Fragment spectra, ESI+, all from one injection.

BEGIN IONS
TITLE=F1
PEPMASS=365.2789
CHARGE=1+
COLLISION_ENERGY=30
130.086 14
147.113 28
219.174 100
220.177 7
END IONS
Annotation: Ion C21H37N2O3+, likely [M+H]+ of C21H36N2O3; structure open. It comes off at 9.8 min.
Peak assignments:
  219.174 C15H23O+
  147.113 C6H15N2O2+
  130.086 C6H12NO2+
Candidates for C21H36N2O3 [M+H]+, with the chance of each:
  CC(C)(C)c1cc(CNCCCCC(N)C(=O)O)cc(C(C)(C)C)c1O (in silico): 0.20
  not listed: 0.80

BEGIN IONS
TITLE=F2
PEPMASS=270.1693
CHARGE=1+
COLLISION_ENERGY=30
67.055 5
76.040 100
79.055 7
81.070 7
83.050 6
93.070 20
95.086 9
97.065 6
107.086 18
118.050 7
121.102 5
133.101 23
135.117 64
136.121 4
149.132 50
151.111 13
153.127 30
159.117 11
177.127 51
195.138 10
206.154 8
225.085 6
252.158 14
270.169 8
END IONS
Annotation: Ion C14H24NO4+, likely [M+H]+ of C14H23NO4; structure open. Class: Carboxylic acids and derivatives. It comes off at 9.8 min.
Peak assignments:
  270.169 C14H24NO4+ (precursor)
  206.154 C13H20NO+ loss of CH2O2 + H2O
  195.138 C12H19O2+ loss of C2H5NO2
  177.127 C12H17O+ loss of C2H7NO3
  159.117 C12H15+
  153.127 C10H17O+
  151.111 C10H15O+
  149.132 C11H17+
  135.117 C10H15+
  133.101 C10H13+
  121.102 C9H13+
  118.050 C4H8NO3+
  107.086 C8H11+
  97.065 C6H9O+
  95.086 C7H11+
  93.070 C7H9+
  83.050 C5H7O+
  81.070 C6H9+
  79.055 C6H7+
  76.040 C2H6NO2+
  67.055 C5H7+
Candidates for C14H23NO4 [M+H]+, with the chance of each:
  CCCCCC1C(=O)CCC1CC(=O)NCC(=O)O (in silico): 0.12
  not listed: 0.88

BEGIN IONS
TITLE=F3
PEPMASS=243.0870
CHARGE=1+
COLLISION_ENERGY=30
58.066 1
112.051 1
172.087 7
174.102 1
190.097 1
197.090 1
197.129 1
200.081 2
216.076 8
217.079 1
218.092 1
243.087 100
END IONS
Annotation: C12H10N4O2, seen as [M+H]+. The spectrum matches lumichrome, Cc1cc2nc3nc(O)nc(O)c3nc2cc1C (MSI level 2). It comes off at 9.6 min.
Peak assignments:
  243.087 C12H11N4O2+ (precursor)
  216.076 C11H10N3O2+ loss of HCN
  200.081 C11H10N3O+ loss of HNCO
  172.087 C10H10N3+ loss of C2HNO2

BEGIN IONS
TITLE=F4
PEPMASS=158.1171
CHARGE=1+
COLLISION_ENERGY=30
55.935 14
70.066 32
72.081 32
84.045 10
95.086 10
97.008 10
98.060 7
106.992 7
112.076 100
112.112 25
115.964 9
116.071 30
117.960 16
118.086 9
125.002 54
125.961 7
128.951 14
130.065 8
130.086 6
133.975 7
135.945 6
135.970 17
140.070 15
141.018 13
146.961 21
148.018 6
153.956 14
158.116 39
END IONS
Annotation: Ion C8H16NO2+, likely [M+H]+ of C8H15NO2; structure open. It comes off at 9.7 min.
Peak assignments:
  158.116 C8H16NO2+ (precursor)
  130.086 C6H12NO2+ loss of C2H4
  118.086 C5H12NO2+ loss of C3H4
  116.071 C5H10NO2+ loss of C3H6
  112.112 C7H14N+ loss of CH2O2
  112.076 C6H10NO+ loss of C2H6O
  98.060 C5H8NO+ loss of C3H8O
  95.086 C7H11+ loss of CH5NO2
  84.045 C4H6NO+ loss of C4H10O
  72.081 C4H10N+ loss of C4H6O2
  70.066 C4H8N+ loss of C4H8O2

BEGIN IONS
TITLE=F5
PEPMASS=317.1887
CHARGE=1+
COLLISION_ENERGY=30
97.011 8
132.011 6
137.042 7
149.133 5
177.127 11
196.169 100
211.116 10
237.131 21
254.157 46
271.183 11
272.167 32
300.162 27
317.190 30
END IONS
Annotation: Ion C15H29N2O3S+, likely [M+H]+ of C15H28N2O3S; structure open. It comes off at 9.4 min.
Peak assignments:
  317.190 C15H29N2O3S+ (precursor)
  300.162 C15H26NO3S+ loss of NH3
  272.167 C14H26NO2S+ loss of CH3NO
  271.183 C14H27N2OS+ loss of CH2O2
  254.157 C14H24NOS+ loss of CH5NO2
  237.131 C14H21OS+ loss of CH8N2O2
  211.116 C12H19OS+
  196.169 C12H22NO+
  177.127 C12H17O+
  149.133 C11H17+
  137.042 C8H9S+
  132.011 C4H6NO2S+
  97.011 C5H5S+

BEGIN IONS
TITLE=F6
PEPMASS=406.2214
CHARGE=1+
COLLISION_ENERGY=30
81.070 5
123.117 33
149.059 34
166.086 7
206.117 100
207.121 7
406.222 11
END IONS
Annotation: Ion formula probably C22H32NO6+. It comes off at 9.5 min.
Peak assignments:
  406.222 C22H32NO6+ (precursor)
  206.117 C12H16NO2+
  166.086 C9H12NO2+
  149.059 C9H9O2+
  123.117 C9H15+
  81.070 C6H9+

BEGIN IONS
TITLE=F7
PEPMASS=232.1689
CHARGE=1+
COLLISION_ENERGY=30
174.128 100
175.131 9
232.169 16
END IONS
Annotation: Composition C15H22NO+; not identified further. It comes off at 9.8 min.
Peak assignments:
  232.169 C15H22NO+ (precursor)
  174.128 C12H16N+ loss of C3H6O

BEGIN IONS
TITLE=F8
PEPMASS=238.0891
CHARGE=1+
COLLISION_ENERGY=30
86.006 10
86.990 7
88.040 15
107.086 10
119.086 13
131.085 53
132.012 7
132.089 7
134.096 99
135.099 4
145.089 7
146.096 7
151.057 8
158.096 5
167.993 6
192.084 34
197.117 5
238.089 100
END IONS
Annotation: Ion C12H16NO2S+, likely [M+H]+ of C12H15NO2S; structure open. Class: Carboxylic acids and derivatives. It comes off at 9.8 min.
Peak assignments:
  238.089 C12H16NO2S+ (precursor)
  192.084 C11H14NS+ loss of CH2O2
  158.096 C11H12N+ loss of CH4O2S
  151.057 C9H11S+ loss of C3H5NO2
  146.096 C10H12N+ loss of C2H4O2S
  134.096 C9H12N+
  132.012 C4H6NO2S+
  131.085 C10H11+
  119.086 C9H11+
  107.086 C8H11+
  88.040 C3H6NO2+
  86.990 C3H3OS+
  86.006 C3H4NS+

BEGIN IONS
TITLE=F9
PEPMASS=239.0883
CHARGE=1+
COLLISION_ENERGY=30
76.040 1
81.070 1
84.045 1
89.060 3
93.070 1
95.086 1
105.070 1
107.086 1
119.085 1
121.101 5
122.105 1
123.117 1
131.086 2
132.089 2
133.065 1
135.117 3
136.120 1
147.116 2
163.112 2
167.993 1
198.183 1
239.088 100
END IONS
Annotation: Composition C10H16NaO5+; not identified further. This ion alone may not settle the call. It comes off at 9.5 min.
Peak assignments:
  239.088 C10H16NaO5+ (precursor)
  133.065 C9H9O+
  131.086 C10H11+
  121.101 C9H13+
  119.085 C9H11+
  107.086 C8H11+
  105.070 C8H9+
  95.086 C7H11+
  93.070 C7H9+
  89.060 C4H9O2+
  81.070 C6H9+

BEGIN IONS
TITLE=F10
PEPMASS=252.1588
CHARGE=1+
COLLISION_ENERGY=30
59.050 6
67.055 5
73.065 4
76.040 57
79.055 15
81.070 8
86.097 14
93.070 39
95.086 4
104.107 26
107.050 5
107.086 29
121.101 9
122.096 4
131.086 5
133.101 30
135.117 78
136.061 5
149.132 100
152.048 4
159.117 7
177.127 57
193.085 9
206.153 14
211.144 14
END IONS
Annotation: Composition C14H22NO3+; not identified further. Class: Carboxylic acids and derivatives. It comes off at 9.8 min.
Peak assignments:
  177.127 C12H17O+ loss of C2H5NO2
  159.117 C12H15+ loss of C2H7NO3
  149.132 C11H17+
  135.117 C10H15+
  133.101 C10H13+
  131.086 C10H11+
  122.096 C8H12N+
  121.101 C9H13+
  107.086 C8H11+
  107.050 C7H7O+
  104.107 C5H14NO+
  95.086 C7H11+
  93.070 C7H9+
  86.097 C5H12N+
  81.070 C6H9+
  79.055 C6H7+
  76.040 C2H6NO2+
  73.065 C4H9O+
  67.055 C5H7+
  59.050 C3H7O+

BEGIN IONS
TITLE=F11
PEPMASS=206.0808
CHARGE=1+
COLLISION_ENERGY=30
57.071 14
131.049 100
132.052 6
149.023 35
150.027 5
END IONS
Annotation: Composition C11H12NO3+; not identified further. It comes off at 9.7 min.
Peak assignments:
  149.023 C8H5O3+ loss of C3H7N
  131.049 C9H7O+ loss of C2H5NO2

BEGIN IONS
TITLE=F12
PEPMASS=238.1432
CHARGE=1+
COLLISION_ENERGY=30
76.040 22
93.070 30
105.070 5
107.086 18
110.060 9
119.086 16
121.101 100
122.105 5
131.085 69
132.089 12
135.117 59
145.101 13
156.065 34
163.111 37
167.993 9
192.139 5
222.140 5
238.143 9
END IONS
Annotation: Composition C13H20NO3+; not identified further. Class: Carboxylic acids and derivatives. It comes off at 9.5 min.
Peak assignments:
  238.143 C13H20NO3+ (precursor)
  192.139 C12H18NO+ loss of CH2O2
  163.111 C11H15O+ loss of C2H5NO2
  156.065 C7H10NO3+ loss of C6H10
  145.101 C11H13+ loss of C2H7NO3
  135.117 C10H15+
  131.085 C10H11+
  121.101 C9H13+
  119.086 C9H11+
  110.060 C6H8NO+
  107.086 C8H11+
  105.070 C8H9+
  93.070 C7H9+
  76.040 C2H6NO2+

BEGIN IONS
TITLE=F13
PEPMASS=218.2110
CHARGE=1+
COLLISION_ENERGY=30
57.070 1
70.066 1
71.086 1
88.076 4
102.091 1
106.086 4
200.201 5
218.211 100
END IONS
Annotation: Composition C12H28NO2+; not identified further. Class: Organonitrogen compounds. It comes off at 9.6 min.
Peak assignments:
  218.211 C12H28NO2+ (precursor)
  200.201 C12H26NO+ loss of H2O
  106.086 C4H12NO2+
  102.091 C5H12NO+
  88.076 C4H10NO+
  71.086 C5H11+
  70.066 C4H8N+
  57.070 C4H9+

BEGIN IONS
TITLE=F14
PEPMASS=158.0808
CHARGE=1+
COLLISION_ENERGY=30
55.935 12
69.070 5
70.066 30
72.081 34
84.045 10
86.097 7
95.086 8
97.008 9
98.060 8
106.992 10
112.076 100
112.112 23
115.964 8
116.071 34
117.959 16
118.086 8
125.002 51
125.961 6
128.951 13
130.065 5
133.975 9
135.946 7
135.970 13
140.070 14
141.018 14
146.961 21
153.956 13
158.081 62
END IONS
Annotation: Composition C7H12NO3+; not identified further. Class: Carboxylic acids and derivatives. It comes off at 9.9 min.
Peak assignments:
  158.081 C7H12NO3+ (precursor)
  140.070 C7H10NO2+ loss of H2O
  116.071 C5H10NO2+ loss of C2H2O
  112.076 C6H10NO+ loss of CH2O2
  98.060 C5H8NO+ loss of C2H4O2
  86.097 C5H12N+ loss of C2O3
  84.045 C4H6NO+ loss of C3H6O2
  72.081 C4H10N+ loss of C3H2O3
  70.066 C4H8N+ loss of C3H4O3
  69.070 C5H9+ loss of C2H3NO3
Candidates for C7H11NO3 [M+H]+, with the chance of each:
  N-acetylproline, CC(=O)N1CCCC1C(=O)O: 0.26
  not listed: 0.74

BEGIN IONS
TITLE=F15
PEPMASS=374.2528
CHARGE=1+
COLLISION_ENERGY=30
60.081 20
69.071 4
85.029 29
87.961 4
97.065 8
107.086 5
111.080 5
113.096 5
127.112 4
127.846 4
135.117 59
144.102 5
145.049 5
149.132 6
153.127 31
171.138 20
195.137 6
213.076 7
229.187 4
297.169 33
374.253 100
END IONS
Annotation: Level 3: CAR 12:1;O2 | C19H35NO6 | [M+H]+. It comes off at 9.9 min.
Peak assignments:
  374.253 C19H36NO6+ (precursor)
  171.138 C10H19O2+
  153.127 C10H17O+
  149.132 C11H17+
  145.049 C6H9O4+
  144.102 C7H14NO2+
  135.117 C10H15+
  127.112 C8H15O+
  113.096 C7H13O+
  111.080 C7H11O+
  107.086 C8H11+
  97.065 C6H9O+
  85.029 C4H5O2+
  69.071 C5H9+
  60.081 C3H10N+

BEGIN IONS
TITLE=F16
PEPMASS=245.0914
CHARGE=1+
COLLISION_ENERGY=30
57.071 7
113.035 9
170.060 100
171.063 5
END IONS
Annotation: Ion C13H13N2O3+, likely [M+H]+ of C13H12N2O3; structure open. Class: Carboxylic acids and derivatives. It comes off at 9.5 min.
Peak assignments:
  170.060 C11H8NO+ loss of C2H5NO2
  113.035 C4H5N2O2+
Candidates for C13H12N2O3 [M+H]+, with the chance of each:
  2-[3-(1H-indol-2-yl)prop-2-enoylamino]acetic acid, O=C(O)CNC(=O)C=Cc1cc2ccccc2[nH]1: 0.29
  Indolyl-3-acryloylglycine, O=C(O)CNC(=O)C=Cc1c[nH]c2ccccc12: 0.22
  not listed: 0.49

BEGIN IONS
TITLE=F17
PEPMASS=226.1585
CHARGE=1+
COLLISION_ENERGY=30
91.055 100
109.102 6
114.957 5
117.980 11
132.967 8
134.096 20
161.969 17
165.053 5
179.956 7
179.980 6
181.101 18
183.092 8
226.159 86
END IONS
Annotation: Composition C16H20N+; not identified further. It comes off at 9.5 min.
Peak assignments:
  226.159 C16H20N+ (precursor)
  181.101 C14H13+ loss of C2H7N
  134.096 C9H12N+ loss of C7H8
  109.102 C8H13+
  91.055 C7H7+

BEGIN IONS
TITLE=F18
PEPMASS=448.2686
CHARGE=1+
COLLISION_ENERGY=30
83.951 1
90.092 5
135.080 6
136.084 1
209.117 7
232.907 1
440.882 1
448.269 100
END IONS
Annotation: Composition C25H38NO6+; not identified further. It comes off at 9.5 min.
Peak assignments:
  448.269 C25H38NO6+ (precursor)
  209.117 C12H17O3+
  135.080 C9H11O+
  90.092 C4H12NO+

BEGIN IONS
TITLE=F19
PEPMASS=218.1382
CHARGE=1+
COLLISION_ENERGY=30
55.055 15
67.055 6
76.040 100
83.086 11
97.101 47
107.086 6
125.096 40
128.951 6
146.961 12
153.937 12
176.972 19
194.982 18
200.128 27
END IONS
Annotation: Composition C10H20NO4+; not identified further. Class: Carboxylic acids and derivatives. It comes off at 9.4 min.
Peak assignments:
  200.128 C10H18NO3+ loss of H2O
  125.096 C8H13O+ loss of C2H7NO3
  107.086 C8H11+
  97.101 C7H13+
  83.086 C6H11+
  76.040 C2H6NO2+
  67.055 C5H7+
  55.055 C4H7+

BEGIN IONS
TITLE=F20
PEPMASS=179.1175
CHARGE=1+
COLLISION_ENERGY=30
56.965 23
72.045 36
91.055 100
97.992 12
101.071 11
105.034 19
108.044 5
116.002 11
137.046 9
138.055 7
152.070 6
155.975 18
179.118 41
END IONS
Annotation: Composition C10H15N2O+; not identified further. It comes off at 9.8 min.
Peak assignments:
  179.118 C10H15N2O+ (precursor)
  108.044 C6H6NO+ loss of C4H9N
  105.034 C7H5O+ loss of C3H10N2
  101.071 C4H9N2O+ loss of C6H6
  91.055 C7H7+ loss of C3H8N2O
  72.045 C3H6NO+

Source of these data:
Source: Mus musculus
Mass spectrometer: Thermo Q Exactive Orbitrap
Time: day 21 after surgery
Material: kidney
Treatment: unilateral ischemia-reperfusion (UIR)
Method: positive mode
Strain: C57BL/6
Run details: fg-4592(10 mg/kg): 10
Study: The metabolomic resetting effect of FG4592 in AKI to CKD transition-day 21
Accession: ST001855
